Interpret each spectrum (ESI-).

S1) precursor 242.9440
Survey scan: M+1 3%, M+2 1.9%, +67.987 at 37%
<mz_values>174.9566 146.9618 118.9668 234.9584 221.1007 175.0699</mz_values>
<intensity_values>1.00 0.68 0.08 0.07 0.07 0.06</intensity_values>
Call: Unassigned. Eluted at 39.5 min. CE 37.

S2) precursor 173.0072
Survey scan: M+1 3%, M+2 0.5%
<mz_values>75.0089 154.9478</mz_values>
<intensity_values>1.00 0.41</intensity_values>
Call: Unassigned. Eluted at 39.0 min. CE 37.

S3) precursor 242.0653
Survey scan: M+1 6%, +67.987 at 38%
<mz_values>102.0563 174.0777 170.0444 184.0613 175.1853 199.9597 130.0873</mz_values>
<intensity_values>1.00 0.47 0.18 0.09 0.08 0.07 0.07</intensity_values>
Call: C8H13NNaO6-; most likely C7H13NO4 as [M-H+HCOONa]-. No structure assigned. Another ion of the same compound would help confirm this. Confidence 0.92. Eluted at 38.8 min. CE 37.
Annotated peaks: 102.0563 C4H8NO2- | 130.0873 C6H12NO2- | 170.0444 C5H9NNaO4- loss of C3H4O2 | 174.0777 C7H12NO4- loss of CHNaO2 | 184.0613 C8H10NO4- loss of H3NaO2

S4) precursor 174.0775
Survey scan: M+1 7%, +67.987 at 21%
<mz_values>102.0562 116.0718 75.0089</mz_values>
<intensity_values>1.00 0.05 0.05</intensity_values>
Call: C7H12NO4-; most likely C7H13NO4 as [M-H]-. No structure assigned. Confidence 0.98. Eluted at 39.4 min. CE 37.
Annotated peaks: 75.0089 C2H3O3- loss of C5H9NO | 102.0562 C4H8NO2- loss of C3H4O2 | 116.0718 C5H10NO2- loss of C2H2O2

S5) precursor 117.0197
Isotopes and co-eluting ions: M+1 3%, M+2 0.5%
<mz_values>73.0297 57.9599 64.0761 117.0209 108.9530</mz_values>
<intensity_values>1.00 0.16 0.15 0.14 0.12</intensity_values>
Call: C4H5O4-; most likely C4H6O4 as [M-H]-. No structure assigned. Confidence 0.92. Eluted at 40.5 min. CE 37.
Ranked candidates for C4H6O4 [M-H]-: Succinic acid, O=C(O)CCC(=O)O, p=36% | Methylmalonic acid, CC(C(=O)O)C(=O)O, p=5% | something else, p=59%
Annotated peaks: 73.0297 C3H5O2- loss of CO2 | 117.0209 precursor

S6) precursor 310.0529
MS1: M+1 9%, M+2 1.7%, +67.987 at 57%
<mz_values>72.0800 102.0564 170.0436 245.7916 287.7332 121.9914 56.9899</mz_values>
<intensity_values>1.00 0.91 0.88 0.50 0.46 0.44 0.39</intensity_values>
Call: Not annotated. Eluted at 40.6 min. CE 37.

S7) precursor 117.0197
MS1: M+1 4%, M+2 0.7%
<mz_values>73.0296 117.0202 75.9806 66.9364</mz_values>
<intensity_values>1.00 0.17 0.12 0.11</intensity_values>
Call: C4H5O4-; most likely C4H6O4 as [M-H]-. No structure assigned. Confidence 0.95. Eluted at 38.8 min. CE 37.
Ranked candidates for C4H6O4 [M-H]-: Succinic acid, O=C(O)CCC(=O)O, p=39% | 2-(2-hydroxyoxiran-2-yl)acetic acid, O=C(O)CC1(O)CO1, p=7% | CC(O)C(=O)C(=O)O, p=5% | something else, p=49%
Annotated peaks: 73.0296 C3H5O2- loss of CO2 | 117.0202 precursor

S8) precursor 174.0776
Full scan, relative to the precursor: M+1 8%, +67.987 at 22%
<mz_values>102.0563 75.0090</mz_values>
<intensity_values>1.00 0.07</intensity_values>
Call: C7H12NO4-; most likely C7H13NO4 as [M-H]-. No structure assigned. Confidence 0.98. Eluted at 39.8 min. CE 37.
Annotated peaks: 75.0090 C2H3O3- loss of C5H9NO | 102.0563 C4H8NO2- loss of C3H4O2

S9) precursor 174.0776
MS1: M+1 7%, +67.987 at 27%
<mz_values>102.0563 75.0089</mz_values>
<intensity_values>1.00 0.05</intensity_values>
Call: C7H12NO4-; most likely C7H13NO4 as [M-H]-. No structure assigned. Confidence 0.98. Eluted at 40.6 min. CE 37.
Annotated peaks: 75.0089 C2H3O3- loss of C5H9NO | 102.0563 C4H8NO2- loss of C3H4O2

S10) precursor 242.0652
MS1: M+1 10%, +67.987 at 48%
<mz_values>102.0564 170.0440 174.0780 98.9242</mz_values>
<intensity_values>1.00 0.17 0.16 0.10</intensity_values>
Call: C8H13NNaO6-; most likely C7H13NO4 as [M-H+HCOONa]-. No structure assigned. Another ion of the same compound would help confirm this. Confidence 0.92. Eluted at 40.1 min. CE 37.
Annotated peaks: 102.0564 C4H8NO2- | 170.0440 C5H9NNaO4- loss of C3H4O2 | 174.0780 C7H12NO4- loss of CHNaO2

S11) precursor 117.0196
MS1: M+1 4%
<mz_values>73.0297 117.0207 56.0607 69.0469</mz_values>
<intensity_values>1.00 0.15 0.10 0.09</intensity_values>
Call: C4H5O4-; most likely C4H6O4 as [M-H]-. No structure assigned. Confidence 0.98. Eluted at 39.3 min. CE 37.
Ranked candidates for C4H6O4 [M-H]-: Succinic acid, O=C(O)CCC(=O)O, p=41% | Methylmalonic acid, CC(C(=O)O)C(=O)O, p=5% | CC(O)C(=O)C(=O)O, p=5% | something else, p=49%
Annotated peaks: 73.0297 C3H5O2- loss of CO2 | 117.0207 precursor

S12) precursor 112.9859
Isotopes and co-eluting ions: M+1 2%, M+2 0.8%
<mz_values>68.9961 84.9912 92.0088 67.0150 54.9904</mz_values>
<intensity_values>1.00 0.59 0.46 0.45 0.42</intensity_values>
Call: C2F3O2-; most likely C2HF3O2 as [M-H]-. No structure assigned. Confidence 0.95. Eluted at 39.1 min. CE 37.
Ranked candidates for C2HF3O2 [M-H]-: Trifluoroacetic acid, O=C(O)C(F)(F)F, p=41% | 2,2-difluoro-2-hydroxyacetyl fluoride, O=C(F)C(O)(F)F, p=16% | fluoro 2,2-difluoroacetate, O=C(OF)C(F)F, p=3% | something else, p=40%
Annotated peaks: 68.9961 CF3- loss of CO2 | 84.9912 CF3O- loss of CO

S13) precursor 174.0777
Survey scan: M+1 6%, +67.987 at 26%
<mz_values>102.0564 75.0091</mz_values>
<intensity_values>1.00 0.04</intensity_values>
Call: C7H12NO4-; most likely C7H13NO4 as [M-H]-. No structure assigned. Confidence 0.98. Eluted at 39.0 min. CE 37.
Annotated peaks: 102.0564 C4H8NO2- loss of C3H4O2

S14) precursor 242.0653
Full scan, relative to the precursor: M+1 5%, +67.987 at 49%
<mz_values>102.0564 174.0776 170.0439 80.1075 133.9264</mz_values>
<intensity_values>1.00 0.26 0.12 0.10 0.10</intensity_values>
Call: C8H13NNaO6-; most likely C7H13NO4 as [M-H+HCOONa]-. No structure assigned. Another ion of the same compound would help confirm this. Confidence 0.92. Eluted at 40.5 min. CE 37.
Annotated peaks: 102.0564 C4H8NO2- | 170.0439 C5H9NNaO4- loss of C3H4O2 | 174.0776 C7H12NO4- loss of CHNaO2

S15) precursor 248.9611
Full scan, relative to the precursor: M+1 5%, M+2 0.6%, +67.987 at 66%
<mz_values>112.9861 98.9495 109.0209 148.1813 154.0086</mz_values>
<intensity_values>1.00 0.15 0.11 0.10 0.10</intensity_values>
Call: No annotation. Eluted at 39.1 min. CE 37.

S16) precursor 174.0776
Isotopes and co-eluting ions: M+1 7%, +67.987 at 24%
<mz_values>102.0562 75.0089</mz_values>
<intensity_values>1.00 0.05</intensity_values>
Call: C7H12NO4-; most likely C7H13NO4 as [M-H]-. No structure assigned. Confidence 0.98. Eluted at 40.2 min. CE 37.
Annotated peaks: 75.0089 C2H3O3- loss of C5H9NO | 102.0562 C4H8NO2- loss of C3H4O2

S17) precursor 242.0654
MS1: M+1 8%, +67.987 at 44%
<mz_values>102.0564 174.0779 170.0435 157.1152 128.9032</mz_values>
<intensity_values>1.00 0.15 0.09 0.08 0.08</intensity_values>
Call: C8H13NNaO6-; most likely C7H13NO4 as [M-H+HCOONa]-. No structure assigned. Another ion of the same compound would help confirm this. Confidence 0.92. Eluted at 39.7 min. CE 37.
Annotated peaks: 102.0564 C4H8NO2- | 170.0435 C5H9NNaO4- loss of C3H4O2 | 174.0779 C7H12NO4- loss of CHNaO2

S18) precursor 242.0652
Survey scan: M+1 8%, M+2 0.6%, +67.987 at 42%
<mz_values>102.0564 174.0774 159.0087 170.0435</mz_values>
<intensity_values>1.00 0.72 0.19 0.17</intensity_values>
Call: C8H13NNaO6-; most likely C7H13NO4 as [M-H+HCOONa]-. No structure assigned. Another ion of the same compound would help confirm this. Confidence 0.92. Eluted at 39.2 min. CE 37.
Annotated peaks: 102.0564 C4H8NO2- | 170.0435 C5H9NNaO4- loss of C3H4O2 | 174.0774 C7H12NO4- loss of CHNaO2

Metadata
Source: Mus musculus
Instrument: Thermo Q Exactive Plus Orbitrap
Sample: material: primary hepatocytes; genotype: wild type; time: 60 min after glutamine; treatment: 5 mM glutamine resupply after glutamine-free medium; chromatography: Other; HILICpak VT50 2D column (150 mm x 2.0 mm, 5 µm particle size, Shodex, Japan)
Title: GLS2KO vs WT mouse hepatocytes
